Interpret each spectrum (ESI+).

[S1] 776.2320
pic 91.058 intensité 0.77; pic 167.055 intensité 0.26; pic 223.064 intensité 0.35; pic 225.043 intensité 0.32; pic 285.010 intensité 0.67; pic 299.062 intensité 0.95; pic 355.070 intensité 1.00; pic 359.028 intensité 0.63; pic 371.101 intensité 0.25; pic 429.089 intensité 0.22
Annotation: No annotation. RT = 12.5 min

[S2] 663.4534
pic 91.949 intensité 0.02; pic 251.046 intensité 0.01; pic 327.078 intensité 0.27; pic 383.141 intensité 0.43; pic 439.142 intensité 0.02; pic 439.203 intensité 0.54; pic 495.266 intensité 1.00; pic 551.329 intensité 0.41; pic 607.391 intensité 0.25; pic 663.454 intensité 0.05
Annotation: Unknown. RT = 12.5 min

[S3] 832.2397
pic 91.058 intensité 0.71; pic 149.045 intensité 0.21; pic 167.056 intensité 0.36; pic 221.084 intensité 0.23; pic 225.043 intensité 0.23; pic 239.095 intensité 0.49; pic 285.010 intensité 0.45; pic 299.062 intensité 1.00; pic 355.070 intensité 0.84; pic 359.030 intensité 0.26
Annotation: Unknown. RT = 12.5 min

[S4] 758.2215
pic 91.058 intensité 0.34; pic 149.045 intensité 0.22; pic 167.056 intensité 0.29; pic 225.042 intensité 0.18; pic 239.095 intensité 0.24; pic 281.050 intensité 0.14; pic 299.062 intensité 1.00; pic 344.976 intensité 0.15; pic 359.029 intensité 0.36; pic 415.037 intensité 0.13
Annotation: Not annotated. RT = 12.5 min

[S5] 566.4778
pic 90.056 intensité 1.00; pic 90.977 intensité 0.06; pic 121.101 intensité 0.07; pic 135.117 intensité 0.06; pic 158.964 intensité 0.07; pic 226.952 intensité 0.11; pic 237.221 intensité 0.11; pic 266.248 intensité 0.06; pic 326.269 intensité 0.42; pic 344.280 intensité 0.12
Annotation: C34H64NO5+; most likely C34H63NO5 as [M+H]+. No structure assigned. Estimated probability 0.99. RT = 12.6 min.
Possible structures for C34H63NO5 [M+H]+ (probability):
  COC(=O)CNC(=O)CC(CCCCCCCCCCC(C)C)OC(=O)CCC=CCCCCCCCC(C)C (in silico) (0.14)
  none of these (0.86)

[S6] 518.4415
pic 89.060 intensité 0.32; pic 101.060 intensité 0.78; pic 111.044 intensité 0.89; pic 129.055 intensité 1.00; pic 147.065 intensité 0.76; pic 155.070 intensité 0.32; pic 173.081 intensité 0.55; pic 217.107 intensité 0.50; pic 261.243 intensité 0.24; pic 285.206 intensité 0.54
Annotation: C29H60NO6+; most likely C29H56O6 as [M+NH4]+. No structure assigned. Estimated probability 0.93. RT = 12.6 min

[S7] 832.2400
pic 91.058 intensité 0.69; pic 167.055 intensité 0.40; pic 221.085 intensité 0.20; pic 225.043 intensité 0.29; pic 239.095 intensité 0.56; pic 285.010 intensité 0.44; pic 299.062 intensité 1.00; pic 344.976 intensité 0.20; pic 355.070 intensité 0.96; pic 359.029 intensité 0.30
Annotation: No annotation. RT = 12.6 min

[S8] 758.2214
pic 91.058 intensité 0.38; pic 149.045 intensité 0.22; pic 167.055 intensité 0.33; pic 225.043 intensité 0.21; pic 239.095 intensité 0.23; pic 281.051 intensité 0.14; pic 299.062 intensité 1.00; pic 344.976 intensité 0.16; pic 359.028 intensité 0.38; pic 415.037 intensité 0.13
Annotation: Unassigned. RT = 12.6 min

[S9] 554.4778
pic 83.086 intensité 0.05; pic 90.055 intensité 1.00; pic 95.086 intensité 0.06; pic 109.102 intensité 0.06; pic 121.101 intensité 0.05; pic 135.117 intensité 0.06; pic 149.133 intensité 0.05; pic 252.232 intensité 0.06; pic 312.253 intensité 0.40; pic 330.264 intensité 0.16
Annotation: C33H64NO5+; most likely C33H63NO5 as [M+H]+. No structure assigned. Class: Carboxylic acids and derivatives. Estimated probability 1.00. RT = 12.6 min.
Possible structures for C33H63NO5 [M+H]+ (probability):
  COC(=O)CNC(=O)CC(CCCCCCCCCC(C)C)OC(=O)CCCCCCCCCCCC(C)C (in silico) (0.21)
  none of these (0.79)

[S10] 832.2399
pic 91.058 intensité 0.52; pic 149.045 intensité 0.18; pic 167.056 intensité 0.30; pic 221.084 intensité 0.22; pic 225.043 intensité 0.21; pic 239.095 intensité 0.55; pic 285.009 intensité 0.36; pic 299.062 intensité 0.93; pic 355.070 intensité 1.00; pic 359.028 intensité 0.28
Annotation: Not annotated. RT = 12.7 min

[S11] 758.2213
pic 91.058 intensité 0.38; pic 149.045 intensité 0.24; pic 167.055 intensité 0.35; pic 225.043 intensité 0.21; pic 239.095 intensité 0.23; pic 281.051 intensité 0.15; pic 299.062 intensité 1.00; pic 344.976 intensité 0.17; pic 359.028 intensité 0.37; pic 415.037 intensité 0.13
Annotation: Not annotated. RT = 12.7 min

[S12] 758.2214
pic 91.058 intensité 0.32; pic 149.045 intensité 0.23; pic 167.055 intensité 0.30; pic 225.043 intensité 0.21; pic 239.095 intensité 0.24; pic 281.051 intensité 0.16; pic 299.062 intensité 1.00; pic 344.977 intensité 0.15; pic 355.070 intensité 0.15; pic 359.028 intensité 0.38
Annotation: Not annotated. RT = 12.8 min

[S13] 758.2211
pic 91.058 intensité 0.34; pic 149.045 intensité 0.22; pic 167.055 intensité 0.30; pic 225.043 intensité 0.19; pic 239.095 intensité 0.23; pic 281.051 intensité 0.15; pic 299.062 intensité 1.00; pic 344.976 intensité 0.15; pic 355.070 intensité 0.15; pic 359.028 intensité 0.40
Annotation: Unknown. RT = 13.0 min

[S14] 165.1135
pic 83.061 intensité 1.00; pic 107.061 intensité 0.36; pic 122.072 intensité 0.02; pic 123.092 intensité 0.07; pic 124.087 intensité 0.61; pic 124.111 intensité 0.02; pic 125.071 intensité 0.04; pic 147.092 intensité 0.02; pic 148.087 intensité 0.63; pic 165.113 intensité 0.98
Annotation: Composition C8H13N4+; not identified further. Estimated probability 1.00. RT = 13.0 min

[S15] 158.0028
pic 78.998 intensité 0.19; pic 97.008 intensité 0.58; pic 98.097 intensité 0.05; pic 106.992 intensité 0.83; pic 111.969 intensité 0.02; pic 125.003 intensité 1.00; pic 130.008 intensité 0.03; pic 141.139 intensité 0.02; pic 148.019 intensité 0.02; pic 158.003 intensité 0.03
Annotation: Unassigned. RT = 13.2 min

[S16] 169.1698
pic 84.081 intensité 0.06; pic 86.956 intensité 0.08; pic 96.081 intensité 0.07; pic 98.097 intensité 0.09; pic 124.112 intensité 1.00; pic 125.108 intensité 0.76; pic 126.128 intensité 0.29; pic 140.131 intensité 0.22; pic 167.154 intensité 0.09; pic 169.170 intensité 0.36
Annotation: C10H21N2+; most likely C10H20N2 as [M+H]+. No structure assigned. Estimated probability 0.91. RT = 13.3 min

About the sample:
Source given for the study: environmental samples
Instrument: Q Exactive
Study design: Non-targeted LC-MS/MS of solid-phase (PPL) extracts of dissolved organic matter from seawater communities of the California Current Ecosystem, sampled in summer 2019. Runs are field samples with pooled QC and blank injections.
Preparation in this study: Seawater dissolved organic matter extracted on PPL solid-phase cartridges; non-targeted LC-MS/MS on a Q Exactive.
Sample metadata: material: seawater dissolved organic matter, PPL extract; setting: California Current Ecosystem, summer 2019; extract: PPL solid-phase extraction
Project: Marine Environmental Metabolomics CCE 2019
